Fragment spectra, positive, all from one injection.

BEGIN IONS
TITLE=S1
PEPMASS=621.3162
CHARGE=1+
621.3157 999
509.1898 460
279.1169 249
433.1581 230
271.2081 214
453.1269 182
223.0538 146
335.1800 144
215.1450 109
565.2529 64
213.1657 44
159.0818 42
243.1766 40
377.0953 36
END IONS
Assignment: Ion C33H51O7P2+, likely [M+H]+ of C33H50O7P2; structure open. Likely class: Benzene and substituted derivatives. Confidence 0.96. RT = 2748 s.
Structure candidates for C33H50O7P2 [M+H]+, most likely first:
  CC(C)(C)c1ccc(OP2OCC3(CO2)COP(=O)(Oc2ccc(C(C)(C)C)cc2C(C)(C)C)OC3)c(C(C)(C)C)c1: 0.30
  CC(C)(C)c1ccc(OP2(=O)OCC3(CO2)COP(=O)(c2ccc(C(C)(C)C)cc2C(C)(C)C)OC3)c(C(C)(C)C)c1 (in silico): 0.04
  not listed: 0.66
Annotated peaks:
  159.0818 C11H11O+
  213.1657 C16H21+
  215.1450 C15H19O+
  223.0538 C11H12O3P+
  243.1766 C17H23O+
  271.2081 C19H27O+
  279.1169 C15H20O3P+
  335.1800 C19H28O3P+
  377.0953 C15H23O7P2+
  433.1581 C19H31O7P2+
  453.1269 C21H27O7P2+
  509.1898 C25H35O7P2+
  565.2529 C29H43O7P2+ loss of C4H8
  621.3157 C33H51O7P2+ (precursor)

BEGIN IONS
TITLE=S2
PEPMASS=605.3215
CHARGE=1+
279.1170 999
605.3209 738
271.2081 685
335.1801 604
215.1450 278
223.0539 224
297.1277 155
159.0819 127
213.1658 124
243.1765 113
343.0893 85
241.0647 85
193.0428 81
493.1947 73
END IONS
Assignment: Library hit: Bis (2,4-di-tert-butylphenyl) pentaerythritol diphosphite; C33H50O6P2; [M+H]+; CC(C)(C)c1ccc(OP2OCC3(CO2)COP(Oc2ccc(C(C)(C)C)cc2C(C)(C)C)OC3)c(C(C)(C)C)c1. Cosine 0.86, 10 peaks. RT = 2758 s.
Annotated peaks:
  159.0819 C11H11O+
  213.1658 C16H21+
  215.1450 C15H19O+
  223.0539 C11H12O3P+
  243.1765 C17H23O+
  271.2081 C19H27O+
  279.1170 C15H20O3P+
  335.1801 C19H28O3P+
  605.3209 C33H51O6P2+ (precursor)

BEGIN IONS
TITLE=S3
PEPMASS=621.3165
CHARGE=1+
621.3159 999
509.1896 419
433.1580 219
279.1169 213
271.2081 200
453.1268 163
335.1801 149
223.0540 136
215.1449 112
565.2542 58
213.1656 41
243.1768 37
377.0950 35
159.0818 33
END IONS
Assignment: Ion C33H51O7P2+, likely [M+H]+ of C33H50O7P2; structure open. Confidence 0.96. RT = 2810 s.
Structure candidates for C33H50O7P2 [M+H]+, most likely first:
  CC(C)(C)c1ccc(OP2OCC3(CO2)COP(=O)(Oc2ccc(C(C)(C)C)cc2C(C)(C)C)OC3)c(C(C)(C)C)c1: 0.30
  CC(C)(C)c1ccc(OP2(=O)OCC3(CO2)COP(=O)(c2ccc(C(C)(C)C)cc2C(C)(C)C)OC3)c(C(C)(C)C)c1 (in silico): 0.04
  not listed: 0.66
Annotated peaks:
  159.0818 C11H11O+
  213.1656 C16H21+
  215.1449 C15H19O+
  223.0540 C11H12O3P+
  243.1768 C17H23O+
  271.2081 C19H27O+
  279.1169 C15H20O3P+
  335.1801 C19H28O3P+
  377.0950 C15H23O7P2+
  433.1580 C19H31O7P2+
  453.1268 C21H27O7P2+
  509.1896 C25H35O7P2+
  565.2542 C29H43O7P2+ loss of C4H8
  621.3159 C33H51O7P2+ (precursor)

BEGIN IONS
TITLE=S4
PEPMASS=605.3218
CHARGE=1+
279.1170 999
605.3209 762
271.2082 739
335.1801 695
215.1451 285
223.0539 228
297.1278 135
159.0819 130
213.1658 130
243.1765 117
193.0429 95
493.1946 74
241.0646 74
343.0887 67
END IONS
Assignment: [M+H]+ of C33H50O6P2: Bis (2,4-di-tert-butylphenyl) pentaerythritol diphosphite, CC(C)(C)c1ccc(OP2OCC3(CO2)COP(Oc2ccc(C(C)(C)C)cc2C(C)(C)C)OC3)c(C(C)(C)C)c1, or an isomer much like it. Confidence 0.91. RT = 2822 s.
Structure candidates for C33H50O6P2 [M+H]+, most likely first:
  Bis (2,4-di-tert-butylphenyl) pentaerythritol diphosphite, CC(C)(C)c1ccc(OP2OCC3(CO2)COP(Oc2ccc(C(C)(C)C)cc2C(C)(C)C)OC3)c(C(C)(C)C)c1: 0.41
  not listed: 0.59
Annotated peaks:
  159.0819 C11H11O+
  213.1658 C16H21+
  215.1451 C15H19O+
  223.0539 C11H12O3P+
  243.1765 C17H23O+
  271.2082 C19H27O+
  279.1170 C15H20O3P+
  335.1801 C19H28O3P+
  343.0887 C15H21O5P2+
  493.1946 C25H35O6P2+
  605.3209 C33H51O6P2+ (precursor)

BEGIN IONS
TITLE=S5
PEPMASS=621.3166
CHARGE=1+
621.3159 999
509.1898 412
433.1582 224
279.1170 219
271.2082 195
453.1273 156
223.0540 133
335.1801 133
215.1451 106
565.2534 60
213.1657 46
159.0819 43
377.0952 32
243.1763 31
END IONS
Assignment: Ion C33H51O7P2+, likely [M+H]+ of C33H50O7P2; structure open. Confidence 0.96. RT = 2876 s.
Structure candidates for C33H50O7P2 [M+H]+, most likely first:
  CC(C)(C)c1ccc(OP2OCC3(CO2)COP(=O)(Oc2ccc(C(C)(C)C)cc2C(C)(C)C)OC3)c(C(C)(C)C)c1: 0.30
  CC(C)(C)c1ccc(OP2(=O)OCC3(CO2)COP(=O)(c2ccc(C(C)(C)C)cc2C(C)(C)C)OC3)c(C(C)(C)C)c1 (in silico): 0.04
  not listed: 0.66
Annotated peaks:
  159.0819 C11H11O+
  213.1657 C16H21+
  215.1451 C15H19O+
  223.0540 C11H12O3P+
  243.1763 C17H23O+
  271.2082 C19H27O+
  279.1170 C15H20O3P+
  335.1801 C19H28O3P+
  377.0952 C15H23O7P2+
  433.1582 C19H31O7P2+
  453.1273 C21H27O7P2+
  509.1898 C25H35O7P2+
  565.2534 C29H43O7P2+ loss of C4H8
  621.3159 C33H51O7P2+ (precursor)

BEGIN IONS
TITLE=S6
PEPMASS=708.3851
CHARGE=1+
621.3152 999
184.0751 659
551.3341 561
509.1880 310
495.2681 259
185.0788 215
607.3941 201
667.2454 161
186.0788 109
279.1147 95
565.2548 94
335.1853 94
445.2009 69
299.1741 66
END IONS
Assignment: Best formula C39H46FN9O3 as [M+H]+; not identified further. RT = 2886 s.
Annotated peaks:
  335.1853 C15H23N6O3+
  509.1880 C27H22FN8O2+
  565.2548 C36H30FN6+
  607.3941 C36H47N8O+
  621.3152 C35H38FN8O2+ loss of C4H9NO

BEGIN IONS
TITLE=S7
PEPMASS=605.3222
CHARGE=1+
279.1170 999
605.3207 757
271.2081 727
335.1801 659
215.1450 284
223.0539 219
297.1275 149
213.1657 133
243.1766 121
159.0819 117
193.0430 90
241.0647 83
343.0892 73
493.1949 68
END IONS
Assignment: [M+H]+ of C33H50O6P2: Bis (2,4-di-tert-butylphenyl) pentaerythritol diphosphite, CC(C)(C)c1ccc(OP2OCC3(CO2)COP(Oc2ccc(C(C)(C)C)cc2C(C)(C)C)OC3)c(C(C)(C)C)c1, or an isomer much like it. Confidence 0.91. RT = 2888 s.
Structure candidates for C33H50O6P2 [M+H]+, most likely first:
  Bis (2,4-di-tert-butylphenyl) pentaerythritol diphosphite, CC(C)(C)c1ccc(OP2OCC3(CO2)COP(Oc2ccc(C(C)(C)C)cc2C(C)(C)C)OC3)c(C(C)(C)C)c1: 0.41
  not listed: 0.59
Annotated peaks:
  159.0819 C11H11O+
  213.1657 C16H21+
  215.1450 C15H19O+
  223.0539 C11H12O3P+
  243.1766 C17H23O+
  271.2081 C19H27O+
  279.1170 C15H20O3P+
  335.1801 C19H28O3P+
  343.0892 C15H21O5P2+
  493.1949 C25H35O6P2+
  605.3207 C33H51O6P2+ (precursor)

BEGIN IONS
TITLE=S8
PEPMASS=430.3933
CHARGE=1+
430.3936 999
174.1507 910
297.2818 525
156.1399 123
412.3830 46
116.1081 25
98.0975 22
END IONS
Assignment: Ion C25H52NO4+, likely [M+H]+ of C25H51NO4; structure open. Confidence 0.98. RT = 2895 s.
Structure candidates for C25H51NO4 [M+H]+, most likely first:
  CCCCCCCCCCCCCCCC(=O)OC(C)CN(CC(C)O)CC(C)O (in silico): 0.17
  not listed: 0.83
Annotated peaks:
  156.1399 C9H18NO+
  174.1507 C9H20NO2+
  297.2818 C19H37O2+
  412.3830 C25H50NO3+ loss of H2O
  430.3936 C25H52NO4+ (precursor)

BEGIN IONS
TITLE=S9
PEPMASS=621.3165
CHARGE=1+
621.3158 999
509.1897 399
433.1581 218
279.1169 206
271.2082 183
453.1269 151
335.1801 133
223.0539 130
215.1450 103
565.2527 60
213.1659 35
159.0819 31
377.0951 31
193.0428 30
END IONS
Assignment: Ion C33H51O7P2+, likely [M+H]+ of C33H50O7P2; structure open. Confidence 0.96. RT = 2941 s.
Structure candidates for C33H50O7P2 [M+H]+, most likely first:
  CC(C)(C)c1ccc(OP2OCC3(CO2)COP(=O)(Oc2ccc(C(C)(C)C)cc2C(C)(C)C)OC3)c(C(C)(C)C)c1: 0.30
  CC(C)(C)c1ccc(OP2(=O)OCC3(CO2)COP(=O)(c2ccc(C(C)(C)C)cc2C(C)(C)C)OC3)c(C(C)(C)C)c1 (in silico): 0.04
  not listed: 0.66
Annotated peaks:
  159.0819 C11H11O+
  213.1659 C16H21+
  215.1450 C15H19O+
  223.0539 C11H12O3P+
  271.2082 C19H27O+
  279.1169 C15H20O3P+
  335.1801 C19H28O3P+
  377.0951 C15H23O7P2+
  433.1581 C19H31O7P2+
  453.1269 C21H27O7P2+
  509.1897 C25H35O7P2+
  565.2527 C29H43O7P2+ loss of C4H8
  621.3158 C33H51O7P2+ (precursor)

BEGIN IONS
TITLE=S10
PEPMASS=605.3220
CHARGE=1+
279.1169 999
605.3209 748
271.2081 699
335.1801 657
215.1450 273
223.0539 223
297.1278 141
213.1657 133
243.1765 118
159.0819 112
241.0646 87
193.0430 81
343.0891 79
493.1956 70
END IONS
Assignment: [M+H]+ of C33H50O6P2: Bis (2,4-di-tert-butylphenyl) pentaerythritol diphosphite, CC(C)(C)c1ccc(OP2OCC3(CO2)COP(Oc2ccc(C(C)(C)C)cc2C(C)(C)C)OC3)c(C(C)(C)C)c1, or an isomer much like it. Confidence 0.91. RT = 2952 s.
Structure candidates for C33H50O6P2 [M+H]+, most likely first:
  Bis (2,4-di-tert-butylphenyl) pentaerythritol diphosphite, CC(C)(C)c1ccc(OP2OCC3(CO2)COP(Oc2ccc(C(C)(C)C)cc2C(C)(C)C)OC3)c(C(C)(C)C)c1: 0.41
  not listed: 0.59
Annotated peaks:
  159.0819 C11H11O+
  213.1657 C16H21+
  215.1450 C15H19O+
  223.0539 C11H12O3P+
  243.1765 C17H23O+
  271.2081 C19H27O+
  279.1169 C15H20O3P+
  335.1801 C19H28O3P+
  343.0891 C15H21O5P2+
  493.1956 C25H35O6P2+
  605.3209 C33H51O6P2+ (precursor)

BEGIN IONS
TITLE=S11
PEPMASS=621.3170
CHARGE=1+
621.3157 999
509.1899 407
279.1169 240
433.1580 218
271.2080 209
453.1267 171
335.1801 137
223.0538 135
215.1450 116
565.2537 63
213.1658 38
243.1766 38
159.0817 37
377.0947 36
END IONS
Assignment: Ion C33H51O7P2+, likely [M+H]+ of C33H50O7P2; structure open. Likely class: Benzene and substituted derivatives. Confidence 0.96. RT = 3002 s.
Structure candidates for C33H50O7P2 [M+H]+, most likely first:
  CC(C)(C)c1ccc(OP2OCC3(CO2)COP(=O)(Oc2ccc(C(C)(C)C)cc2C(C)(C)C)OC3)c(C(C)(C)C)c1: 0.30
  CC(C)(C)c1ccc(OP2(=O)OCC3(CO2)COP(=O)(c2ccc(C(C)(C)C)cc2C(C)(C)C)OC3)c(C(C)(C)C)c1 (in silico): 0.04
  not listed: 0.66
Annotated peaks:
  159.0817 C11H11O+
  213.1658 C16H21+
  215.1450 C15H19O+
  223.0538 C11H12O3P+
  243.1766 C17H23O+
  271.2080 C19H27O+
  279.1169 C15H20O3P+
  335.1801 C19H28O3P+
  377.0947 C15H23O7P2+
  433.1580 C19H31O7P2+
  453.1267 C21H27O7P2+
  509.1899 C25H35O7P2+
  565.2537 C29H43O7P2+ loss of C4H8
  621.3157 C33H51O7P2+ (precursor)

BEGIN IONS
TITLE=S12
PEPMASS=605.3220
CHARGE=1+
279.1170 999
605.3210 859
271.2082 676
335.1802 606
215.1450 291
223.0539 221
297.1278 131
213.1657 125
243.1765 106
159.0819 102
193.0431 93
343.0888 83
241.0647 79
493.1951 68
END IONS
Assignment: [M+H]+ of C33H50O6P2: Bis (2,4-di-tert-butylphenyl) pentaerythritol diphosphite, CC(C)(C)c1ccc(OP2OCC3(CO2)COP(Oc2ccc(C(C)(C)C)cc2C(C)(C)C)OC3)c(C(C)(C)C)c1, or an isomer much like it. Likely class: Benzene and substituted derivatives. Confidence 0.91. RT = 3014 s.
Structure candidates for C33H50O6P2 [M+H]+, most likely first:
  Bis (2,4-di-tert-butylphenyl) pentaerythritol diphosphite, CC(C)(C)c1ccc(OP2OCC3(CO2)COP(Oc2ccc(C(C)(C)C)cc2C(C)(C)C)OC3)c(C(C)(C)C)c1: 0.41
  not listed: 0.59
Annotated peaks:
  159.0819 C11H11O+
  213.1657 C16H21+
  215.1450 C15H19O+
  223.0539 C11H12O3P+
  243.1765 C17H23O+
  271.2082 C19H27O+
  279.1170 C15H20O3P+
  335.1802 C19H28O3P+
  343.0888 C15H21O5P2+
  493.1951 C25H35O6P2+
  605.3210 C33H51O6P2+ (precursor)

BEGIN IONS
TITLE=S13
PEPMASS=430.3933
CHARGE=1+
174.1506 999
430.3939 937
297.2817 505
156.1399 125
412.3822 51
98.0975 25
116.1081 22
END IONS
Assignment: Ion C25H52NO4+, likely [M+H]+ of C25H51NO4; structure open. Confidence 0.98. RT = 3020 s.
Structure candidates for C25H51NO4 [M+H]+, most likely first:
  CCCCCCCCCCCCCCCC(=O)OC(C)CN(CC(C)O)CC(C)O (in silico): 0.17
  not listed: 0.83
Annotated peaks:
  156.1399 C9H18NO+
  174.1506 C9H20NO2+
  297.2817 C19H37O2+
  412.3822 C25H50NO3+ loss of H2O
  430.3939 C25H52NO4+ (precursor)

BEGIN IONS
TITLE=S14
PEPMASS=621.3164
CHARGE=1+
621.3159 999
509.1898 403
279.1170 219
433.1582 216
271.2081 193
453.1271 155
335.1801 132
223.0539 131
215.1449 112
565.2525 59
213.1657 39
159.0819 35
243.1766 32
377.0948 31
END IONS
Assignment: Ion C33H51O7P2+, likely [M+H]+ of C33H50O7P2; structure open. Likely class: Benzene and substituted derivatives. Confidence 0.96. RT = 3070 s.
Structure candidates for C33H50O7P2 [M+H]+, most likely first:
  CC(C)(C)c1ccc(OP2OCC3(CO2)COP(=O)(Oc2ccc(C(C)(C)C)cc2C(C)(C)C)OC3)c(C(C)(C)C)c1: 0.30
  CC(C)(C)c1ccc(OP2(=O)OCC3(CO2)COP(=O)(c2ccc(C(C)(C)C)cc2C(C)(C)C)OC3)c(C(C)(C)C)c1 (in silico): 0.04
  not listed: 0.66
Annotated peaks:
  159.0819 C11H11O+
  213.1657 C16H21+
  215.1449 C15H19O+
  223.0539 C11H12O3P+
  243.1766 C17H23O+
  271.2081 C19H27O+
  279.1170 C15H20O3P+
  335.1801 C19H28O3P+
  377.0948 C15H23O7P2+
  433.1582 C19H31O7P2+
  453.1271 C21H27O7P2+
  509.1898 C25H35O7P2+
  565.2525 C29H43O7P2+ loss of C4H8
  621.3159 C33H51O7P2+ (precursor)

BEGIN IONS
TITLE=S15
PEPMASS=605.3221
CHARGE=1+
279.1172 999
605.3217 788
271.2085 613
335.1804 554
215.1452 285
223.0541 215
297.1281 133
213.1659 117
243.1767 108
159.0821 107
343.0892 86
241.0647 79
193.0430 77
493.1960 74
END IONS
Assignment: [M+H]+ of C33H50O6P2: Bis (2,4-di-tert-butylphenyl) pentaerythritol diphosphite, CC(C)(C)c1ccc(OP2OCC3(CO2)COP(Oc2ccc(C(C)(C)C)cc2C(C)(C)C)OC3)c(C(C)(C)C)c1, or an isomer much like it. Confidence 0.91. RT = 3079 s.
Structure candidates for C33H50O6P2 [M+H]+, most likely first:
  Bis (2,4-di-tert-butylphenyl) pentaerythritol diphosphite, CC(C)(C)c1ccc(OP2OCC3(CO2)COP(Oc2ccc(C(C)(C)C)cc2C(C)(C)C)OC3)c(C(C)(C)C)c1: 0.41
  not listed: 0.59
Annotated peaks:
  159.0821 C11H11O+
  213.1659 C16H21+
  215.1452 C15H19O+
  223.0541 C11H12O3P+
  243.1767 C17H23O+
  271.2085 C19H27O+
  279.1172 C15H20O3P+
  335.1804 C19H28O3P+
  343.0892 C15H21O5P2+
  493.1960 C25H35O6P2+
  605.3217 C33H51O6P2+ (precursor)

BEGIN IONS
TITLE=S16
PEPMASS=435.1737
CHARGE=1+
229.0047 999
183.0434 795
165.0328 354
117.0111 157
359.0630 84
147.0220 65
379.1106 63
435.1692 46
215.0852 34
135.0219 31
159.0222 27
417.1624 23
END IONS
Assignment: Ion C19H33O7P2+, likely [M+H]+ of C19H32O7P2; structure open. Confidence 0.94. RT = 3110 s.
Structure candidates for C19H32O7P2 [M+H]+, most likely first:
  CC(C)(C)c1ccc(OP2OCC(CO)(COP(O)O)CO2)c(C(C)(C)C)c1 (in silico): 0.20
  not listed: 0.80
Annotated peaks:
  147.0220 C5H8O3P+
  165.0328 C5H10O4P+
  229.0047 C5H11O6P2+
  379.1106 C15H25O7P2+ loss of C4H8
  435.1692 C19H33O7P2+ (precursor)

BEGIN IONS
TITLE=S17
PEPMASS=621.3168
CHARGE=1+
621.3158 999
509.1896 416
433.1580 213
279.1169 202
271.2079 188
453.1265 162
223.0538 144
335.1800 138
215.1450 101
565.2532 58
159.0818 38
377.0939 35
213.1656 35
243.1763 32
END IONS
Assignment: Ion C33H51O7P2+, likely [M+H]+ of C33H50O7P2; structure open. Likely class: Benzene and substituted derivatives. Confidence 0.96. RT = 3137 s.
Structure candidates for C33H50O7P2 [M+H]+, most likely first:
  CC(C)(C)c1ccc(OP2OCC3(CO2)COP(=O)(Oc2ccc(C(C)(C)C)cc2C(C)(C)C)OC3)c(C(C)(C)C)c1: 0.30
  CC(C)(C)c1ccc(OP2(=O)OCC3(CO2)COP(=O)(c2ccc(C(C)(C)C)cc2C(C)(C)C)OC3)c(C(C)(C)C)c1 (in silico): 0.04
  not listed: 0.66
Annotated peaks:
  159.0818 C11H11O+
  213.1656 C16H21+
  215.1450 C15H19O+
  223.0538 C11H12O3P+
  243.1763 C17H23O+
  271.2079 C19H27O+
  279.1169 C15H20O3P+
  335.1800 C19H28O3P+
  377.0939 C15H23O7P2+
  433.1580 C19H31O7P2+
  453.1265 C21H27O7P2+
  509.1896 C25H35O7P2+
  565.2532 C29H43O7P2+ loss of C4H8
  621.3158 C33H51O7P2+ (precursor)

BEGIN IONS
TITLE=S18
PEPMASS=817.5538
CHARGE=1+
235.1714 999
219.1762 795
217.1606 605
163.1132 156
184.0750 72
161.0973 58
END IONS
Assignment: Unassigned. RT = 3152 s

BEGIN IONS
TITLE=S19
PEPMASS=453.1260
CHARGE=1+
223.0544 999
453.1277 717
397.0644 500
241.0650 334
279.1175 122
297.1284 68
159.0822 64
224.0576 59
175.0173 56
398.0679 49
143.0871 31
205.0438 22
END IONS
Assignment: Not annotated. RT = 3166 s

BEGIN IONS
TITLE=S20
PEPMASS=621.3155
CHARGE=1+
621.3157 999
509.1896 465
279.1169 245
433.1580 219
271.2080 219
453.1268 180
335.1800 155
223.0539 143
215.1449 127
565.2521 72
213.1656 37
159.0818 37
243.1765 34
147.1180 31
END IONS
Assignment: Ion C33H51O7P2+, likely [M+H]+ of C33H50O7P2; structure open. Confidence 0.96. RT = 3203 s.
Structure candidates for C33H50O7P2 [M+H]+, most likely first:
  CC(C)(C)c1ccc(OP2OCC3(CO2)COP(=O)(Oc2ccc(C(C)(C)C)cc2C(C)(C)C)OC3)c(C(C)(C)C)c1: 0.30
  CC(C)(C)c1ccc(OP2(=O)OCC3(CO2)COP(=O)(c2ccc(C(C)(C)C)cc2C(C)(C)C)OC3)c(C(C)(C)C)c1 (in silico): 0.04
  not listed: 0.66
Annotated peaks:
  147.1180 C11H15+
  159.0818 C11H11O+
  213.1656 C16H21+
  215.1449 C15H19O+
  223.0539 C11H12O3P+
  243.1765 C17H23O+
  271.2080 C19H27O+
  279.1169 C15H20O3P+
  335.1800 C19H28O3P+
  433.1580 C19H31O7P2+
  453.1268 C21H27O7P2+
  509.1896 C25H35O7P2+
  565.2521 C29H43O7P2+ loss of C4H8
  621.3157 C33H51O7P2+ (precursor)

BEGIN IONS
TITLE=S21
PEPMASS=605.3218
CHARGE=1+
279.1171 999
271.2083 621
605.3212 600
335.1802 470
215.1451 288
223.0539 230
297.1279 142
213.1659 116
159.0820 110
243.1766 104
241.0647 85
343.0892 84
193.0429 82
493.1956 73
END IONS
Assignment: [M+H]+ of C33H50O6P2: Bis (2,4-di-tert-butylphenyl) pentaerythritol diphosphite, CC(C)(C)c1ccc(OP2OCC3(CO2)COP(Oc2ccc(C(C)(C)C)cc2C(C)(C)C)OC3)c(C(C)(C)C)c1, or an isomer much like it. Confidence 0.91. RT = 3207 s.
Structure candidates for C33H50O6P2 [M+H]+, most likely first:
  Bis (2,4-di-tert-butylphenyl) pentaerythritol diphosphite, CC(C)(C)c1ccc(OP2OCC3(CO2)COP(Oc2ccc(C(C)(C)C)cc2C(C)(C)C)OC3)c(C(C)(C)C)c1: 0.41
  not listed: 0.59
Annotated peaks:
  159.0820 C11H11O+
  213.1659 C16H21+
  215.1451 C15H19O+
  223.0539 C11H12O3P+
  243.1766 C17H23O+
  271.2083 C19H27O+
  279.1171 C15H20O3P+
  335.1802 C19H28O3P+
  343.0892 C15H21O5P2+
  493.1956 C25H35O6P2+
  605.3212 C33H51O6P2+ (precursor)

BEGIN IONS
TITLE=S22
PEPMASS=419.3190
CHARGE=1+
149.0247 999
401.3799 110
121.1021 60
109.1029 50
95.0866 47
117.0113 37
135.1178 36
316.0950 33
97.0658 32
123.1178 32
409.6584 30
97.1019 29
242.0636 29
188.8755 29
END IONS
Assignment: Ion C26H43O4+, likely [M+H]+ of C26H42O4; structure open. Likely class: Benzene and substituted derivatives. Confidence 0.92. RT = 3208 s.
Structure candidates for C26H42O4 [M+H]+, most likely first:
  Diisononyl phthalate, CC(C)CCCCCCOC(=O)c1ccccc1C(=O)OCCCCCCC(C)C: 0.30
  Octyl decyl phthalate, CCCCCCCCCCOC(=O)c1ccccc1C(=O)OCCCCCCCC: 0.03
  Dinonyl phthalate, CCCCCCCCCOC(=O)c1ccccc1C(=O)OCCCCCCCCC: 0.03
  not listed: 0.64
Annotated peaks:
  95.0866 C7H11+
  109.1029 C8H13+
  121.1021 C9H13+
  149.0247 C8H5O3+

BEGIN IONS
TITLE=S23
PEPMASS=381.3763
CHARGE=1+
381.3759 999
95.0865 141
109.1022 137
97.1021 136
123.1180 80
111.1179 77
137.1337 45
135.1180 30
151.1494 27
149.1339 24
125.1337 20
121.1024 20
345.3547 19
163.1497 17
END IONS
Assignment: Ion C25H49O2+, likely [M+H]+ of C25H48O2; structure open. Confidence 0.82. RT = 3240 s.
Annotated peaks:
  95.0865 C7H11+
  97.1021 C7H13+
  109.1022 C8H13+
  111.1179 C8H15+
  121.1024 C9H13+
  123.1180 C9H15+
  125.1337 C9H17+
  135.1180 C10H15+
  137.1337 C10H17+
  149.1339 C11H17+
  151.1494 C11H19+
  163.1497 C12H19+
  345.3547 C25H45+ loss of 2 H2O
  381.3759 C25H49O2+ (precursor)

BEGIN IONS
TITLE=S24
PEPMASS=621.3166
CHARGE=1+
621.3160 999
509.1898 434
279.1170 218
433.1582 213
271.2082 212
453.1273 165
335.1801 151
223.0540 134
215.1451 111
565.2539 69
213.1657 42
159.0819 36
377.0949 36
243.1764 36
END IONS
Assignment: Ion C33H51O7P2+, likely [M+H]+ of C33H50O7P2; structure open. Confidence 0.96. RT = 3270 s.
Structure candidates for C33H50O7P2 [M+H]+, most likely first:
  CC(C)(C)c1ccc(OP2OCC3(CO2)COP(=O)(Oc2ccc(C(C)(C)C)cc2C(C)(C)C)OC3)c(C(C)(C)C)c1: 0.30
  CC(C)(C)c1ccc(OP2(=O)OCC3(CO2)COP(=O)(c2ccc(C(C)(C)C)cc2C(C)(C)C)OC3)c(C(C)(C)C)c1 (in silico): 0.04
  not listed: 0.66
Annotated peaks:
  159.0819 C11H11O+
  213.1657 C16H21+
  215.1451 C15H19O+
  223.0540 C11H12O3P+
  243.1764 C17H23O+
  271.2082 C19H27O+
  279.1170 C15H20O3P+
  335.1801 C19H28O3P+
  377.0949 C15H23O7P2+
  433.1582 C19H31O7P2+
  453.1273 C21H27O7P2+
  509.1898 C25H35O7P2+
  565.2539 C29H43O7P2+ loss of C4H8
  621.3160 C33H51O7P2+ (precursor)

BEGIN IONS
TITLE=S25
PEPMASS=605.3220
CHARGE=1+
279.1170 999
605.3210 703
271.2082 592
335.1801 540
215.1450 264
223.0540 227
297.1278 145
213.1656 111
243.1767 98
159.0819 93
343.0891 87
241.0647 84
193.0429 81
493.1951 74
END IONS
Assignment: [M+H]+ of C33H50O6P2: Bis (2,4-di-tert-butylphenyl) pentaerythritol diphosphite, CC(C)(C)c1ccc(OP2OCC3(CO2)COP(Oc2ccc(C(C)(C)C)cc2C(C)(C)C)OC3)c(C(C)(C)C)c1, or an isomer much like it. Confidence 0.91. RT = 3272 s.
Structure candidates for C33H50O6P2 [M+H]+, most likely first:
  Bis (2,4-di-tert-butylphenyl) pentaerythritol diphosphite, CC(C)(C)c1ccc(OP2OCC3(CO2)COP(Oc2ccc(C(C)(C)C)cc2C(C)(C)C)OC3)c(C(C)(C)C)c1: 0.41
  not listed: 0.59
Annotated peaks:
  159.0819 C11H11O+
  213.1656 C16H21+
  215.1450 C15H19O+
  223.0540 C11H12O3P+
  243.1767 C17H23O+
  271.2082 C19H27O+
  279.1170 C15H20O3P+
  335.1801 C19H28O3P+
  343.0891 C15H21O5P2+
  493.1951 C25H35O6P2+
  605.3210 C33H51O6P2+ (precursor)

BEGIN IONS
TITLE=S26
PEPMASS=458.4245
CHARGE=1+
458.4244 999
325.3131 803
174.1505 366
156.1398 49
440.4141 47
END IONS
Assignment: Ion C27H56NO4+, likely [M+H]+ of C27H55NO4; structure open. Confidence 0.94. RT = 3282 s.
Structure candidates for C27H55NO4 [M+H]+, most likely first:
  CCCCCCCCCCCCCCCCCC(=O)OC(C)CN(CC(C)O)CC(C)O (in silico): 0.10
  not listed: 0.90
Annotated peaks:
  156.1398 C9H18NO+
  174.1505 C9H20NO2+
  325.3131 C21H41O2+
  440.4141 C27H54NO3+ loss of H2O
  458.4244 C27H56NO4+ (precursor)

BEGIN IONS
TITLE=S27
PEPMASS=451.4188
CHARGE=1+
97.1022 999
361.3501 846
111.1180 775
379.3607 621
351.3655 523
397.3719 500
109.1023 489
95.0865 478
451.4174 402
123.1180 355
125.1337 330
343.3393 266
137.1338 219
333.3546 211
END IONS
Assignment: Composition C29H55O3+; not identified further. Confidence 0.93. RT = 3309 s.
Annotated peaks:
  95.0865 C7H11+
  97.1022 C7H13+
  109.1023 C8H13+
  111.1180 C8H15+
  123.1180 C9H15+
  125.1337 C9H17+
  137.1338 C10H17+
  333.3546 C24H45+
  351.3655 C24H47O+
  361.3501 C25H45O+ loss of C4H10O2
  379.3607 C25H47O2+ loss of C4H8O
  397.3719 C25H49O3+ loss of C4H6
  451.4174 C29H55O3+ (precursor)

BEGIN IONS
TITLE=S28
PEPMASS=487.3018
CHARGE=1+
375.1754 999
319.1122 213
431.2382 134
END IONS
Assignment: Ion C29H44O4P+, likely [M+H]+ of C29H43O4P; structure open. Confidence 0.94. RT = 3314 s.
Structure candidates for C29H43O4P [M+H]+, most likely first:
  CC(C)(C)c1cc2c(c(C(C)(C)C)c1)OP(=O)(O)Oc1c(cc(C(C)(C)C)cc1C(C)(C)C)C2: 0.33
  CC(C)(C)c1ccc2c(C(C)(C)C)c1Cc1c(C(C)(C)C)ccc(c1C(C)(C)C)OP(=O)(O)O2: 0.04
  COP1(=O)Oc2c(cc(C(C)(C)C)cc2C(C)(C)C)-c2cc(C(C)(C)C)cc(C(C)(C)C)c2O1: 0.04
  CC(C)(C)c1cc2c(c(C(C)(C)C)c1)Cc1c(cc(C(C)(C)C)cc1C(C)(C)C)OP(=O)(O)O2: 0.04
  not listed: 0.55
Annotated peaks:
  319.1122 C17H20O4P+
  375.1754 C21H28O4P+
  431.2382 C25H36O4P+ loss of C4H8

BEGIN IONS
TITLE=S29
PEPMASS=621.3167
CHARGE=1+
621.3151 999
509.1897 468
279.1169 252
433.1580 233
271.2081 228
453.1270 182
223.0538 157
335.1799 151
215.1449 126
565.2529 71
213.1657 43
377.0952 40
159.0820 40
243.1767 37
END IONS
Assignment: Ion C33H51O7P2+, likely [M+H]+ of C33H50O7P2; structure open. Confidence 0.96. RT = 3331 s.
Structure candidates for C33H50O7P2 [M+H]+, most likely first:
  CC(C)(C)c1ccc(OP2OCC3(CO2)COP(=O)(Oc2ccc(C(C)(C)C)cc2C(C)(C)C)OC3)c(C(C)(C)C)c1: 0.30
  CC(C)(C)c1ccc(OP2(=O)OCC3(CO2)COP(=O)(c2ccc(C(C)(C)C)cc2C(C)(C)C)OC3)c(C(C)(C)C)c1 (in silico): 0.04
  not listed: 0.66
Annotated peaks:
  159.0820 C11H11O+
  213.1657 C16H21+
  215.1449 C15H19O+
  223.0538 C11H12O3P+
  243.1767 C17H23O+
  271.2081 C19H27O+
  279.1169 C15H20O3P+
  335.1799 C19H28O3P+
  377.0952 C15H23O7P2+
  433.1580 C19H31O7P2+
  453.1270 C21H27O7P2+
  509.1897 C25H35O7P2+
  565.2529 C29H43O7P2+ loss of C4H8
  621.3151 C33H51O7P2+ (precursor)

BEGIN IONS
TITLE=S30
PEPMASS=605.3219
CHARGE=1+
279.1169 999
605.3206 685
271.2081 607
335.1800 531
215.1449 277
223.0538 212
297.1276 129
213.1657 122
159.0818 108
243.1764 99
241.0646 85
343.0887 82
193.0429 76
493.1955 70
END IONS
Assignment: [M+H]+ of C33H50O6P2: Bis (2,4-di-tert-butylphenyl) pentaerythritol diphosphite, CC(C)(C)c1ccc(OP2OCC3(CO2)COP(Oc2ccc(C(C)(C)C)cc2C(C)(C)C)OC3)c(C(C)(C)C)c1, or an isomer much like it. Confidence 0.91. RT = 3332 s.
Structure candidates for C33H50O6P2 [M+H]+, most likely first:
  Bis (2,4-di-tert-butylphenyl) pentaerythritol diphosphite, CC(C)(C)c1ccc(OP2OCC3(CO2)COP(Oc2ccc(C(C)(C)C)cc2C(C)(C)C)OC3)c(C(C)(C)C)c1: 0.41
  not listed: 0.59
Annotated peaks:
  159.0818 C11H11O+
  213.1657 C16H21+
  215.1449 C15H19O+
  223.0538 C11H12O3P+
  243.1764 C17H23O+
  271.2081 C19H27O+
  279.1169 C15H20O3P+
  335.1800 C19H28O3P+
  343.0887 C15H21O5P2+
  493.1955 C25H35O6P2+
  605.3206 C33H51O6P2+ (precursor)

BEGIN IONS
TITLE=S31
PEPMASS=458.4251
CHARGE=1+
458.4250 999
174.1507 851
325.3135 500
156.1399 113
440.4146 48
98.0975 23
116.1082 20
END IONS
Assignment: Ion C27H56NO4+, likely [M+H]+ of C27H55NO4; structure open. Confidence 0.94. RT = 3341 s.
Structure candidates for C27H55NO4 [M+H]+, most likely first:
  CCCCCCCCCCCCCCCCCC(=O)OC(C)CN(CC(C)O)CC(C)O (in silico): 0.10
  not listed: 0.90
Annotated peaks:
  156.1399 C9H18NO+
  174.1507 C9H20NO2+
  325.3135 C21H41O2+
  440.4146 C27H54NO3+ loss of H2O
  458.4250 C27H56NO4+ (precursor)

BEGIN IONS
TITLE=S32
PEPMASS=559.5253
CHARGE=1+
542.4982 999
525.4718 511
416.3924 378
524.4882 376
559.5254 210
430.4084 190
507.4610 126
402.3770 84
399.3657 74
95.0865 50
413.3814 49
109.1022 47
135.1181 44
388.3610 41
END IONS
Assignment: Best ion formula, uncertain: C36H67N2O2+. Confidence 0.81. RT = 3384 s.
Annotated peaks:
  95.0865 C7H11+
  109.1022 C8H13+
  135.1181 C10H15+
  388.3610 C26H46NO+
  399.3657 C28H47O+
  402.3770 C27H48NO+
  413.3814 C29H49O+
  416.3924 C28H50NO+
  430.4084 C29H52NO+
  524.4882 C36H62NO+ loss of H2O + NH3
  542.4982 C36H64NO2+ loss of NH3
  559.5254 C36H67N2O2+ (precursor)

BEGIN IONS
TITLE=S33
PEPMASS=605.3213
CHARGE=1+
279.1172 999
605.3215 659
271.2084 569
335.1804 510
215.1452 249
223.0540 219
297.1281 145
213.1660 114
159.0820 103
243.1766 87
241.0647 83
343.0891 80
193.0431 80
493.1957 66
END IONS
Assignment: Neutral formula C33H50O6P2 ([M+H]+); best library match Bis (2,4-di-tert-butylphenyl) pentaerythritol diphosphite, SMILES CC(C)(C)c1ccc(OP2OCC3(CO2)COP(Oc2ccc(C(C)(C)C)cc2C(C)(C)C)OC3)c(C(C)(C)C)c1. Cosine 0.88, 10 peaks. RT = 3395 s.
Annotated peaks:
  159.0820 C11H11O+
  213.1660 C16H21+
  215.1452 C15H19O+
  223.0540 C11H12O3P+
  243.1766 C17H23O+
  271.2084 C19H27O+
  279.1172 C15H20O3P+
  335.1804 C19H28O3P+
  605.3215 C33H51O6P2+ (precursor)

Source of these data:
Species: Mus musculus
MS platform: LTQ Orbitrap Velos
Preparation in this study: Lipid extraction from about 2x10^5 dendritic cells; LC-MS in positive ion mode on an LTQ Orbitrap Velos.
Run details: material: dendritic cells; treatment: mock inoculum; time: 12 h; method: lipidomics, positive mode, LTQ Orbitrap Velos
Project: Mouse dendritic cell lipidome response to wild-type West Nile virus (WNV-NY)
